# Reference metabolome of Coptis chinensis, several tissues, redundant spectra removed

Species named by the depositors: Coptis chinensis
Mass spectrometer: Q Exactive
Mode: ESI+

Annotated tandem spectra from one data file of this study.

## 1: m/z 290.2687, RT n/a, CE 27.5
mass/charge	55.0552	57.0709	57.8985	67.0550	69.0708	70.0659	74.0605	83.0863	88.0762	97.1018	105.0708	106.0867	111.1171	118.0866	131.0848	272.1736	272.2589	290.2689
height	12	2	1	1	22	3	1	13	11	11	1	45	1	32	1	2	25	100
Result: Ion C16H36NO3+, likely [M+H]+ of C16H35NO3; structure open.
Assigned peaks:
  290.2689 = precursor
  272.2589 = C16H34NO2+ (loss of H2O)
  118.0866 = C5H12NO2+ (loss of C11H24O)
  106.0867 = C4H12NO2+ (loss of C12H24O)
  97.1018 = C7H13+ (loss of C9H23NO3)
  88.0762 = C4H10NO+
  83.0863 = C6H11+
  70.0659 = C4H8N+
  69.0708 = C5H9+
  55.0552 = C4H7+

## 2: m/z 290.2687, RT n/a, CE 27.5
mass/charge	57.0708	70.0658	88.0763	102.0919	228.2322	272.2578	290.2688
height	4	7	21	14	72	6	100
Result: Ion C16H36NO3+, likely [M+H]+ of C16H35NO3; structure open.
Chance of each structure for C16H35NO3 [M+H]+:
  N,N-bis(2-hydroxyethyl)dodecan-1-amine oxide, CCCCCCCCCCCC[N+]([O-])(CCO)CCO 23%
  2-[decyl-[2-(2-hydroxyethoxy)ethyl]amino]ethanol, CCCCCCCCCCN(CCO)CCOCCO 21%
  1-[bis(2-hydroxyethyl)amino]dodecan-2-ol, CCCCCCCCCCC(O)CN(CCO)CCO 5%
  none of these 51%
Assigned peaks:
  290.2688 = precursor
  272.2578 = C16H34NO2+ (loss of H2O)
  228.2322 = C14H30NO+ (loss of C2H6O2)
  102.0919 = C5H12NO+ (loss of C11H24O2)
  88.0763 = C4H10NO+
  70.0658 = C4H8N+
  57.0708 = C4H9+

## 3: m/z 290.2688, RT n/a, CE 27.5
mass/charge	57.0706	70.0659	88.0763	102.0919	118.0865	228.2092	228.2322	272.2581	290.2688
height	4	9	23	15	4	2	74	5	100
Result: Ion C16H36NO3+, likely [M+H]+ of C16H35NO3; structure open.
Chance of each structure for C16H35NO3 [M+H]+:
  N,N-bis(2-hydroxyethyl)dodecan-1-amine oxide, CCCCCCCCCCCC[N+]([O-])(CCO)CCO 23%
  2-[decyl-[2-(2-hydroxyethoxy)ethyl]amino]ethanol, CCCCCCCCCCN(CCO)CCOCCO 21%
  1-[bis(2-hydroxyethyl)amino]dodecan-2-ol, CCCCCCCCCCC(O)CN(CCO)CCO 5%
  none of these 51%
Assigned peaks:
  290.2688 = precursor
  272.2581 = C16H34NO2+ (loss of H2O)
  228.2322 = C14H30NO+ (loss of C2H6O2)
  118.0865 = C5H12NO2+ (loss of C11H24O)
  102.0919 = C5H12NO+ (loss of C11H24O2)
  88.0763 = C4H10NO+
  70.0659 = C4H8N+
  57.0706 = C4H9+

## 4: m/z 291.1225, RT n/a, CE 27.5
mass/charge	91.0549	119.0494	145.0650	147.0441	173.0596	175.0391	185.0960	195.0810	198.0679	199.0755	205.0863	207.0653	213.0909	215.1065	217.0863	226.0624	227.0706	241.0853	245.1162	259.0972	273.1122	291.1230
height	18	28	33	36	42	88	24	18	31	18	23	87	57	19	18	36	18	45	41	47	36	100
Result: Composition C16H19O5+; not identified further.
Assigned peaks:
  291.1230 = precursor
  273.1122 = C16H17O4+ (loss of H2O)
  259.0972 = C15H15O4+ (loss of CH4O)
  241.0853 = C15H13O3+ (loss of CH6O2)
  227.0706 = C14H11O3+ (loss of C2H8O2)
  226.0624 = C14H10O3+•
  217.0863 = C13H13O3+ (loss of C3H6O2)
  215.1065 = C14H15O2+ (loss of C2H4O3)
  213.0909 = C14H13O2+ (loss of C2H6O3)
  207.0653 = C11H11O4+ (loss of C5H8O)
  205.0863 = C12H13O3+ (loss of C4H6O2)
  199.0755 = C13H11O2+ (loss of C3H8O3)
  198.0679 = C13H10O2+•
  195.0810 = C14H11O+ (loss of C2H8O4)
  185.0960 = C13H13O+ (loss of C3H6O4)
  175.0391 = C10H7O3+ (loss of C6H12O2)
  173.0596 = C11H9O2+ (loss of C5H10O3)
  147.0441 = C9H7O2+ (loss of C7H12O3)
  145.0650 = C10H9O+ (loss of C6H10O4)
  119.0494 = C8H7O+ (loss of C8H12O4)
  91.0549 = C7H7+

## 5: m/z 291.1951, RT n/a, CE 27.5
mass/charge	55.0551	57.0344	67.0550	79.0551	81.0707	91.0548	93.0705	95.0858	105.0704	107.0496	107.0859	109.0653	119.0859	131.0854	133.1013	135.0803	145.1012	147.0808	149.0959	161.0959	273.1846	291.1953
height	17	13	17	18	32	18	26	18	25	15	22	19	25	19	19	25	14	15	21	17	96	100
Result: Composition C18H27O3+; not identified further.
Assigned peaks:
  291.1953 = precursor
  273.1846 = C18H25O2+ (loss of H2O)
  161.0959 = C11H13O+ (loss of C7H14O2)
  149.0959 = C10H13O+ (loss of C8H14O2)
  147.0808 = C10H11O+ (loss of C8H16O2)
  145.1012 = C11H13+ (loss of C7H14O3)
  135.0803 = C9H11O+ (loss of C9H16O2)
  133.1013 = C10H13+ (loss of C8H14O3)
  131.0854 = C10H11+ (loss of C8H16O3)
  119.0859 = C9H11+ (loss of C9H16O3)
  109.0653 = C7H9O+ (loss of C11H18O2)
  107.0859 = C8H11+ (loss of C10H16O3)
  107.0496 = C7H7O+ (loss of C11H20O2)
  105.0704 = C8H9+ (loss of C10H18O3)
  95.0858 = C7H11+ (loss of C11H16O3)
  93.0705 = C7H9+ (loss of C11H18O3)
  91.0548 = C7H7+
  81.0707 = C6H9+
  79.0551 = C6H7+
  67.0550 = C5H7+
  57.0344 = C3H5O+
  55.0551 = C4H7+

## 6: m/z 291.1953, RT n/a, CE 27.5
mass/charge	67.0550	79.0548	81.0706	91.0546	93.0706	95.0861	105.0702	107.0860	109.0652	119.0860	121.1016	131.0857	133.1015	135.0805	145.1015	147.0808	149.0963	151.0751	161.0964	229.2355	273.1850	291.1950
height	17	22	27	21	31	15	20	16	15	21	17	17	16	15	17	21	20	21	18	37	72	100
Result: Composition C18H27O3+; not identified further.
Assigned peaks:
  291.1950 = precursor
  273.1850 = C18H25O2+ (loss of H2O)
  161.0964 = C11H13O+ (loss of C7H14O2)
  151.0751 = C9H11O2+ (loss of C9H16O)
  149.0963 = C10H13O+ (loss of C8H14O2)
  147.0808 = C10H11O+ (loss of C8H16O2)
  145.1015 = C11H13+ (loss of C7H14O3)
  135.0805 = C9H11O+ (loss of C9H16O2)
  133.1015 = C10H13+ (loss of C8H14O3)
  131.0857 = C10H11+ (loss of C8H16O3)
  121.1016 = C9H13+ (loss of C9H14O3)
  119.0860 = C9H11+ (loss of C9H16O3)
  109.0652 = C7H9O+ (loss of C11H18O2)
  107.0860 = C8H11+ (loss of C10H16O3)
  105.0702 = C8H9+ (loss of C10H18O3)
  95.0861 = C7H11+ (loss of C11H16O3)
  93.0706 = C7H9+ (loss of C11H18O3)
  91.0546 = C7H7+
  81.0706 = C6H9+
  79.0548 = C6H7+
  67.0550 = C5H7+

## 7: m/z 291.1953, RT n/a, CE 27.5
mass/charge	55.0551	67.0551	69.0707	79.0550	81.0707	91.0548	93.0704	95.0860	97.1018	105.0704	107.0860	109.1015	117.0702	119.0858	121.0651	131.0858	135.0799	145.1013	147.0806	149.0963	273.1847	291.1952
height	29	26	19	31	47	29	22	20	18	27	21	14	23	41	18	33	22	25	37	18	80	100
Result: Composition C18H27O3+; not identified further.
Assigned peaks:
  291.1952 = precursor
  273.1847 = C18H25O2+ (loss of H2O)
  149.0963 = C10H13O+ (loss of C8H14O2)
  147.0806 = C10H11O+ (loss of C8H16O2)
  145.1013 = C11H13+ (loss of C7H14O3)
  135.0799 = C9H11O+ (loss of C9H16O2)
  131.0858 = C10H11+ (loss of C8H16O3)
  121.0651 = C8H9O+ (loss of C10H18O2)
  119.0858 = C9H11+ (loss of C9H16O3)
  117.0702 = C9H9+ (loss of C9H18O3)
  109.1015 = C8H13+ (loss of C10H14O3)
  107.0860 = C8H11+ (loss of C10H16O3)
  105.0704 = C8H9+ (loss of C10H18O3)
  97.1018 = C7H13+ (loss of C11H14O3)
  95.0860 = C7H11+ (loss of C11H16O3)
  93.0704 = C7H9+ (loss of C11H18O3)
  91.0548 = C7H7+
  81.0707 = C6H9+
  79.0550 = C6H7+
  69.0707 = C5H9+
  67.0551 = C5H7+
  55.0551 = C4H7+

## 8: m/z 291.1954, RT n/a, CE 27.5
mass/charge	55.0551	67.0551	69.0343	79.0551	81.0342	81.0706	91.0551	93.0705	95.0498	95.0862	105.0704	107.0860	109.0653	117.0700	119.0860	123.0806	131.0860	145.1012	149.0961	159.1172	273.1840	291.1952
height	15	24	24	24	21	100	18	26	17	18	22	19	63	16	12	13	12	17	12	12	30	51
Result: Composition C18H27O3+; not identified further.
Assigned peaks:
  291.1952 = precursor
  273.1840 = C18H25O2+ (loss of H2O)
  159.1172 = C12H15+ (loss of C6H12O3)
  149.0961 = C10H13O+ (loss of C8H14O2)
  145.1012 = C11H13+ (loss of C7H14O3)
  131.0860 = C10H11+ (loss of C8H16O3)
  123.0806 = C8H11O+ (loss of C10H16O2)
  119.0860 = C9H11+ (loss of C9H16O3)
  117.0700 = C9H9+ (loss of C9H18O3)
  109.0653 = C7H9O+ (loss of C11H18O2)
  107.0860 = C8H11+ (loss of C10H16O3)
  105.0704 = C8H9+ (loss of C10H18O3)
  95.0862 = C7H11+ (loss of C11H16O3)
  95.0498 = C6H7O+ (loss of C12H20O2)
  93.0705 = C7H9+ (loss of C11H18O3)
  91.0551 = C7H7+
  81.0706 = C6H9+
  81.0342 = C5H5O+
  79.0551 = C6H7+
  69.0343 = C4H5O+
  67.0551 = C5H7+
  55.0551 = C4H7+

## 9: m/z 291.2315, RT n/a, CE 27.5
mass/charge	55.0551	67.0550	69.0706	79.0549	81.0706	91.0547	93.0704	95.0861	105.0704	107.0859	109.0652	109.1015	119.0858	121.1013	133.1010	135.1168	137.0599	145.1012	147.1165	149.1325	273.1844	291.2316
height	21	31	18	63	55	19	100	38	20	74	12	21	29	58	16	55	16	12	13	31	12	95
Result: Composition C19H31O2+; not identified further.
Assigned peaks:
  291.2316 = precursor
  149.1325 = C11H17+ (loss of C8H14O2)
  147.1165 = C11H15+ (loss of C8H16O2)
  145.1012 = C11H13+ (loss of C8H18O2)
  137.0599 = C8H9O2+ (loss of C11H22)
  135.1168 = C10H15+ (loss of C9H16O2)
  133.1010 = C10H13+ (loss of C9H18O2)
  121.1013 = C9H13+ (loss of C10H18O2)
  119.0858 = C9H11+ (loss of C10H20O2)
  109.1015 = C8H13+ (loss of C11H18O2)
  109.0652 = C7H9O+ (loss of C12H22O)
  107.0859 = C8H11+ (loss of C11H20O2)
  105.0704 = C8H9+ (loss of C11H22O2)
  95.0861 = C7H11+ (loss of C12H20O2)
  93.0704 = C7H9+ (loss of C12H22O2)
  91.0547 = C7H7+
  81.0706 = C6H9+
  79.0549 = C6H7+
  69.0706 = C5H9+
  67.0550 = C5H7+
  55.0551 = C4H7+

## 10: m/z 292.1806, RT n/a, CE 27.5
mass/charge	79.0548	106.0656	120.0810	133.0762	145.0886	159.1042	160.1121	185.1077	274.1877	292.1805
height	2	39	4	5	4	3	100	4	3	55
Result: Composition C19H22N3+; not identified further.
Chance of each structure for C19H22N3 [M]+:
  CN(N=CC1=[N+](C)c2ccccc2C1(C)C)c1ccccc1 30%
  none of these 70%
Assigned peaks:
  292.1805 = precursor
  185.1077 = C12H13N2+ (loss of C7H9N)
  160.1121 = C11H14N+ (loss of C8H8N2)
  133.0762 = C8H9N2+ (loss of C11H13N)
  106.0656 = C7H8N+ (loss of C12H14N2)

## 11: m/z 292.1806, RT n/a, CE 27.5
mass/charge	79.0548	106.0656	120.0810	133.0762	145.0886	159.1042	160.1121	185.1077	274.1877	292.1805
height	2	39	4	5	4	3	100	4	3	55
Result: Composition C19H22N3+; not identified further.
Chance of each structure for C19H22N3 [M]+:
  CN(N=CC1=[N+](C)c2ccccc2C1(C)C)c1ccccc1 30%
  none of these 70%
Assigned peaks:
  292.1805 = precursor
  185.1077 = C12H13N2+ (loss of C7H9N)
  160.1121 = C11H14N+ (loss of C8H8N2)
  133.0762 = C8H9N2+ (loss of C11H13N)
  106.0656 = C7H8N+ (loss of C12H14N2)

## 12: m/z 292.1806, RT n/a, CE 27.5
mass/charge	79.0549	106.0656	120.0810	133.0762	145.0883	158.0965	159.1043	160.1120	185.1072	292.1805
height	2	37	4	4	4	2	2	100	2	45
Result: Composition C19H22N3+; not identified further.
Chance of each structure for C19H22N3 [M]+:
  CN(N=CC1=[N+](C)c2ccccc2C1(C)C)c1ccccc1 30%
  none of these 70%
Assigned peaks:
  292.1805 = precursor
  160.1120 = C11H14N+ (loss of C8H8N2)
  120.0810 = C8H10N+ (loss of C11H12N2)
  106.0656 = C7H8N+ (loss of C12H14N2)

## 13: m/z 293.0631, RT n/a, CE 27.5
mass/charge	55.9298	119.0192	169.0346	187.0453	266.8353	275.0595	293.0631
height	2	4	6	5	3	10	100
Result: Not annotated.

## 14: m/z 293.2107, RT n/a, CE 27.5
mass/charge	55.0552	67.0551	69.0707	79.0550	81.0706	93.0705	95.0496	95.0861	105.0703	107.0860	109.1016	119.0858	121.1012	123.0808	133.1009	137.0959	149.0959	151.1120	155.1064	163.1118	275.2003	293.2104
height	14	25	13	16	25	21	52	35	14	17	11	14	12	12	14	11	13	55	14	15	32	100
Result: Composition C18H29O3+; not identified further.
Assigned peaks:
  293.2104 = precursor
  275.2003 = C18H27O2+ (loss of H2O)
  163.1118 = C11H15O+ (loss of C7H14O2)
  155.1064 = C9H15O2+ (loss of C9H14O)
  151.1120 = C10H15O+ (loss of C8H14O2)
  149.0959 = C10H13O+ (loss of C8H16O2)
  137.0959 = C9H13O+ (loss of C9H16O2)
  133.1009 = C10H13+ (loss of C8H16O3)
  123.0808 = C8H11O+ (loss of C10H18O2)
  121.1012 = C9H13+ (loss of C9H16O3)
  119.0858 = C9H11+ (loss of C9H18O3)
  109.1016 = C8H13+ (loss of C10H16O3)
  107.0860 = C8H11+ (loss of C10H18O3)
  105.0703 = C8H9+ (loss of C10H20O3)
  95.0861 = C7H11+ (loss of C11H18O3)
  95.0496 = C6H7O+ (loss of C12H22O2)
  93.0705 = C7H9+
  81.0706 = C6H9+
  79.0550 = C6H7+
  69.0707 = C5H9+
  67.0551 = C5H7+
  55.0552 = C4H7+

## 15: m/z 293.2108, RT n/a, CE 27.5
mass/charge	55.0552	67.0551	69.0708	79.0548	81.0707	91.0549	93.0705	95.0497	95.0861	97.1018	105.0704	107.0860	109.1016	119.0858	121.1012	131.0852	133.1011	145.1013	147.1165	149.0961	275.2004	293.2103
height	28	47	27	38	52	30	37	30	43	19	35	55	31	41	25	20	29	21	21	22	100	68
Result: Composition C18H29O3+; not identified further.
Assigned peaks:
  293.2103 = precursor
  275.2004 = C18H27O2+ (loss of H2O)
  149.0961 = C10H13O+ (loss of C8H16O2)
  147.1165 = C11H15+ (loss of C7H14O3)
  145.1013 = C11H13+ (loss of C7H16O3)
  133.1011 = C10H13+ (loss of C8H16O3)
  131.0852 = C10H11+ (loss of C8H18O3)
  121.1012 = C9H13+ (loss of C9H16O3)
  119.0858 = C9H11+ (loss of C9H18O3)
  109.1016 = C8H13+ (loss of C10H16O3)
  107.0860 = C8H11+ (loss of C10H18O3)
  105.0704 = C8H9+ (loss of C10H20O3)
  97.1018 = C7H13+ (loss of C11H16O3)
  95.0861 = C7H11+ (loss of C11H18O3)
  95.0497 = C6H7O+ (loss of C12H22O2)
  93.0705 = C7H9+
  91.0549 = C7H7+
  81.0707 = C6H9+
  79.0548 = C6H7+
  69.0708 = C5H9+
  67.0551 = C5H7+
  55.0552 = C4H7+

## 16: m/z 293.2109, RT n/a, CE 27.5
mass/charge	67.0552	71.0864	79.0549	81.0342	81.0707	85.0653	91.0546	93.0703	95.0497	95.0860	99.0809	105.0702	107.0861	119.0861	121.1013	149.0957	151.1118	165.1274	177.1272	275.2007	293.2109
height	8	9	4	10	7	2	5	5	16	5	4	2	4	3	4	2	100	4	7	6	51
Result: Composition C18H29O3+; not identified further.
Assigned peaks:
  293.2109 = precursor
  275.2007 = C18H27O2+ (loss of H2O)
  177.1272 = C12H17O+ (loss of C6H12O2)
  151.1118 = C10H15O+ (loss of C8H14O2)
  95.0860 = C7H11+ (loss of C11H18O3)
  95.0497 = C6H7O+ (loss of C12H22O2)
  93.0703 = C7H9+
  91.0546 = C7H7+
  81.0707 = C6H9+
  81.0342 = C5H5O+
  79.0549 = C6H7+
  71.0864 = C5H11+
  67.0552 = C5H7+

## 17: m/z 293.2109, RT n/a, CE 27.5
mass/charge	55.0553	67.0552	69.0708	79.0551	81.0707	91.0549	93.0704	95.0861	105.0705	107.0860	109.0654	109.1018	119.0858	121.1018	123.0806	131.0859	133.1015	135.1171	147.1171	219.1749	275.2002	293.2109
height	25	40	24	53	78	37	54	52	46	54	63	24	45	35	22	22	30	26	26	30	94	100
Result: Composition C18H29O3+; not identified further.
Assigned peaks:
  293.2109 = precursor
  275.2002 = C18H27O2+ (loss of H2O)
  219.1749 = C15H23O+ (loss of C3H6O2)
  147.1171 = C11H15+ (loss of C7H14O3)
  135.1171 = C10H15+ (loss of C8H14O3)
  133.1015 = C10H13+ (loss of C8H16O3)
  131.0859 = C10H11+ (loss of C8H18O3)
  123.0806 = C8H11O+ (loss of C10H18O2)
  121.1018 = C9H13+ (loss of C9H16O3)
  119.0858 = C9H11+ (loss of C9H18O3)
  109.1018 = C8H13+ (loss of C10H16O3)
  109.0654 = C7H9O+ (loss of C11H20O2)
  107.0860 = C8H11+ (loss of C10H18O3)
  105.0705 = C8H9+ (loss of C10H20O3)
  95.0861 = C7H11+ (loss of C11H18O3)
  93.0704 = C7H9+
  91.0549 = C7H7+
  81.0707 = C6H9+
  79.0551 = C6H7+
  69.0708 = C5H9+
  67.0552 = C5H7+

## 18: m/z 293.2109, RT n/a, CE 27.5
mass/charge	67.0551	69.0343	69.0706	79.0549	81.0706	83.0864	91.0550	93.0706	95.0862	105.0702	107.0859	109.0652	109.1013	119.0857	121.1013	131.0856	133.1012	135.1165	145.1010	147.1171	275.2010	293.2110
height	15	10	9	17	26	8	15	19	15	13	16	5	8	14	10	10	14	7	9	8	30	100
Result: Composition C18H29O3+; not identified further.
Chance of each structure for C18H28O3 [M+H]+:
  FA 18:4+1O, CCC=CCC1C(=O)C=CC1CCCCCCCC(=O)O 6%
  none of these 94%
Assigned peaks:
  293.2110 = precursor
  275.2010 = C18H27O2+ (loss of H2O)
  147.1171 = C11H15+ (loss of C7H14O3)
  145.1010 = C11H13+ (loss of C7H16O3)
  135.1165 = C10H15+ (loss of C8H14O3)
  133.1012 = C10H13+ (loss of C8H16O3)
  131.0856 = C10H11+ (loss of C8H18O3)
  121.1013 = C9H13+ (loss of C9H16O3)
  119.0857 = C9H11+ (loss of C9H18O3)
  109.1013 = C8H13+ (loss of C10H16O3)
  109.0652 = C7H9O+ (loss of C11H20O2)
  107.0859 = C8H11+ (loss of C10H18O3)
  105.0702 = C8H9+ (loss of C10H20O3)
  95.0862 = C7H11+ (loss of C11H18O3)
  93.0706 = C7H9+
  91.0550 = C7H7+
  83.0864 = C6H11+
  81.0706 = C6H9+
  79.0549 = C6H7+
  69.0706 = C5H9+
  69.0343 = C4H5O+
  67.0551 = C5H7+

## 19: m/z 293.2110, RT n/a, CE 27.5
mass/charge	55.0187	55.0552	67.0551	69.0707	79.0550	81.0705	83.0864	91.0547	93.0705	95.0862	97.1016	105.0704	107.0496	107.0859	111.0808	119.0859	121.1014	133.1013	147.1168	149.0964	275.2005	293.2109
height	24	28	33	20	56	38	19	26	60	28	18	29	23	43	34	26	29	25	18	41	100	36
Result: Composition C18H29O3+; not identified further.
Assigned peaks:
  293.2109 = precursor
  275.2005 = C18H27O2+ (loss of H2O)
  149.0964 = C10H13O+ (loss of C8H16O2)
  147.1168 = C11H15+ (loss of C7H14O3)
  133.1013 = C10H13+ (loss of C8H16O3)
  121.1014 = C9H13+ (loss of C9H16O3)
  119.0859 = C9H11+ (loss of C9H18O3)
  111.0808 = C7H11O+ (loss of C11H18O2)
  107.0859 = C8H11+ (loss of C10H18O3)
  107.0496 = C7H7O+ (loss of C11H22O2)
  105.0704 = C8H9+ (loss of C10H20O3)
  97.1016 = C7H13+ (loss of C11H16O3)
  95.0862 = C7H11+ (loss of C11H18O3)
  93.0705 = C7H9+
  91.0547 = C7H7+
  83.0864 = C6H11+
  81.0705 = C6H9+
  79.0550 = C6H7+
  69.0707 = C5H9+
  67.0551 = C5H7+
  55.0552 = C4H7+
  55.0187 = C3H3O+

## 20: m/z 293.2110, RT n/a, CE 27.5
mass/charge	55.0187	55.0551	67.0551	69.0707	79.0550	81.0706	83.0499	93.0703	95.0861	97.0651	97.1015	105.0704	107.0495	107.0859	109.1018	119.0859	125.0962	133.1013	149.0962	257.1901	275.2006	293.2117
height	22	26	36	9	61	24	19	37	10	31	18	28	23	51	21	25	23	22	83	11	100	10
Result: Composition C18H29O3+; not identified further. Class: Fatty Acyls.
Assigned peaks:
  293.2117 = precursor
  275.2006 = C18H27O2+ (loss of H2O)
  257.1901 = C18H25O+ (loss of 2 H2O)
  149.0962 = C10H13O+ (loss of C8H16O2)
  133.1013 = C10H13+ (loss of C8H16O3)
  125.0962 = C8H13O+ (loss of C10H16O2)
  119.0859 = C9H11+ (loss of C9H18O3)
  109.1018 = C8H13+ (loss of C10H16O3)
  107.0859 = C8H11+ (loss of C10H18O3)
  107.0495 = C7H7O+ (loss of C11H22O2)
  105.0704 = C8H9+ (loss of C10H20O3)
  97.1015 = C7H13+ (loss of C11H16O3)
  97.0651 = C6H9O+ (loss of C12H20O2)
  95.0861 = C7H11+ (loss of C11H18O3)
  93.0703 = C7H9+
  83.0499 = C5H7O+
  81.0706 = C6H9+
  79.0550 = C6H7+
  69.0707 = C5H9+
  67.0551 = C5H7+
  55.0551 = C4H7+
  55.0187 = C3H3O+

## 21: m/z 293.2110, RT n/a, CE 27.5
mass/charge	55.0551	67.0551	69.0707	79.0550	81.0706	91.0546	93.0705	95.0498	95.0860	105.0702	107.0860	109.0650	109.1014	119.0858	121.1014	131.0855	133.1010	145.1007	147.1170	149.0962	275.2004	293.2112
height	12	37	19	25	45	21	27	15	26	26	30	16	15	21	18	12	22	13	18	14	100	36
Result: Ion C18H29O3+, likely [M+H]+ of C18H28O3; structure open.
Assigned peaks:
  293.2112 = precursor
  275.2004 = C18H27O2+ (loss of H2O)
  149.0962 = C10H13O+ (loss of C8H16O2)
  147.1170 = C11H15+ (loss of C7H14O3)
  145.1007 = C11H13+ (loss of C7H16O3)
  133.1010 = C10H13+ (loss of C8H16O3)
  131.0855 = C10H11+ (loss of C8H18O3)
  121.1014 = C9H13+ (loss of C9H16O3)
  119.0858 = C9H11+ (loss of C9H18O3)
  109.1014 = C8H13+ (loss of C10H16O3)
  109.0650 = C7H9O+ (loss of C11H20O2)
  107.0860 = C8H11+ (loss of C10H18O3)
  105.0702 = C8H9+ (loss of C10H20O3)
  95.0860 = C7H11+ (loss of C11H18O3)
  95.0498 = C6H7O+ (loss of C12H22O2)
  93.0705 = C7H9+
  91.0546 = C7H7+
  81.0706 = C6H9+
  79.0550 = C6H7+
  69.0707 = C5H9+
  67.0551 = C5H7+
  55.0551 = C4H7+

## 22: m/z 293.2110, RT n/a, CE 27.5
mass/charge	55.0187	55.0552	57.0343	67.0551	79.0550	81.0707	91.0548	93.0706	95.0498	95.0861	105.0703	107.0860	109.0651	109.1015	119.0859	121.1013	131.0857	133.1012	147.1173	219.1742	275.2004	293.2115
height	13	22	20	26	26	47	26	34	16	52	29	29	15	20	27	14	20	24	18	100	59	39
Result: Composition C18H29O3+; not identified further.
Assigned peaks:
  293.2115 = precursor
  275.2004 = C18H27O2+ (loss of H2O)
  219.1742 = C15H23O+ (loss of C3H6O2)
  147.1173 = C11H15+ (loss of C7H14O3)
  133.1012 = C10H13+ (loss of C8H16O3)
  131.0857 = C10H11+ (loss of C8H18O3)
  121.1013 = C9H13+ (loss of C9H16O3)
  119.0859 = C9H11+ (loss of C9H18O3)
  109.1015 = C8H13+ (loss of C10H16O3)
  109.0651 = C7H9O+ (loss of C11H20O2)
  107.0860 = C8H11+ (loss of C10H18O3)
  105.0703 = C8H9+ (loss of C10H20O3)
  95.0861 = C7H11+ (loss of C11H18O3)
  95.0498 = C6H7O+ (loss of C12H22O2)
  93.0706 = C7H9+
  91.0548 = C7H7+
  81.0707 = C6H9+
  79.0550 = C6H7+
  67.0551 = C5H7+
  57.0343 = C3H5O+
  55.0552 = C4H7+
  55.0187 = C3H3O+

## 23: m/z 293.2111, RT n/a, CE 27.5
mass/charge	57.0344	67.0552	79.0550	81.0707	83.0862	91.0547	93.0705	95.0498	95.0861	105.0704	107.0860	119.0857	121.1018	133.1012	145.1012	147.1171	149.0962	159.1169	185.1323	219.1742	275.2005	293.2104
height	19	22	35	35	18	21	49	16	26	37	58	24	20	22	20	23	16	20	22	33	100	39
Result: Composition C18H29O3+; not identified further.
Assigned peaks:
  293.2104 = precursor
  275.2005 = C18H27O2+ (loss of H2O)
  219.1742 = C15H23O+ (loss of C3H6O2)
  159.1169 = C12H15+ (loss of C6H14O3)
  149.0962 = C10H13O+ (loss of C8H16O2)
  147.1171 = C11H15+ (loss of C7H14O3)
  145.1012 = C11H13+ (loss of C7H16O3)
  133.1012 = C10H13+ (loss of C8H16O3)
  121.1018 = C9H13+ (loss of C9H16O3)
  119.0857 = C9H11+ (loss of C9H18O3)
  107.0860 = C8H11+ (loss of C10H18O3)
  105.0704 = C8H9+ (loss of C10H20O3)
  95.0861 = C7H11+ (loss of C11H18O3)
  95.0498 = C6H7O+ (loss of C12H22O2)
  93.0705 = C7H9+
  91.0547 = C7H7+
  83.0862 = C6H11+
  81.0707 = C6H9+
  79.0550 = C6H7+
  67.0552 = C5H7+
  57.0344 = C3H5O+

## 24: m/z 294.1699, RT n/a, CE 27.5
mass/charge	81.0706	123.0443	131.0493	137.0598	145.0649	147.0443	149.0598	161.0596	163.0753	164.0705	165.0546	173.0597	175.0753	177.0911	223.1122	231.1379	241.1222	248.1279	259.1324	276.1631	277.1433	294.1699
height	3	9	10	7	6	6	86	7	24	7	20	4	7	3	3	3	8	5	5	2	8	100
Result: Best ion formula, uncertain: C16H24NO4+.
Assigned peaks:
  294.1699 = precursor
  277.1433 = C16H21O4+ (loss of NH3)
  259.1324 = C16H19O3+ (loss of H2O + NH3)
  248.1279 = C14H18NO3+ (loss of C2H6O)
  241.1222 = C16H17O2+ (loss of 2 H2O + NH3)
  175.0753 = C11H11O2+ (loss of C5H13NO2)
  165.0546 = C9H9O3+ (loss of C7H15NO)
  164.0705 = C9H10NO2+ (loss of C7H14O2)
  163.0753 = C10H11O2+ (loss of C6H13NO2)
  161.0596 = C10H9O2+ (loss of C6H15NO2)
  149.0598 = C9H9O2+ (loss of C7H15NO2)
  147.0443 = C9H7O2+ (loss of C7H17NO2)
  145.0649 = C10H9O+ (loss of C6H15NO3)
  137.0598 = C8H9O2+ (loss of C8H15NO2)
  131.0493 = C9H7O+ (loss of C7H17NO3)
  123.0443 = C7H7O2+ (loss of C9H17NO2)

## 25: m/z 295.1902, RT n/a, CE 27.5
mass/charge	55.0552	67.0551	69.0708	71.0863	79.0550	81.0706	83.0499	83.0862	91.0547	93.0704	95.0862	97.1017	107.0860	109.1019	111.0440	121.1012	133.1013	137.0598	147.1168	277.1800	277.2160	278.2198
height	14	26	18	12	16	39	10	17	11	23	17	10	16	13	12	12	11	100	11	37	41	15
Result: Composition C17H27O4+; not identified further.
Assigned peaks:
  277.1800 = C17H25O3+ (loss of H2O)
  147.1168 = C11H15+ (loss of C6H12O4)
  137.0598 = C8H9O2+ (loss of C9H18O2)
  133.1013 = C10H13+ (loss of C7H14O4)
  121.1012 = C9H13+ (loss of C8H14O4)
  111.0440 = C6H7O2+ (loss of C11H20O2)
  109.1019 = C8H13+ (loss of C9H14O4)
  107.0860 = C8H11+ (loss of C9H16O4)
  97.1017 = C7H13+ (loss of C10H14O4)
  95.0862 = C7H11+
  93.0704 = C7H9+
  91.0547 = C7H7+
  83.0862 = C6H11+
  83.0499 = C5H7O+
  81.0706 = C6H9+
  79.0550 = C6H7+
  71.0863 = C5H11+
  69.0708 = C5H9+
  67.0551 = C5H7+
  55.0552 = C4H7+
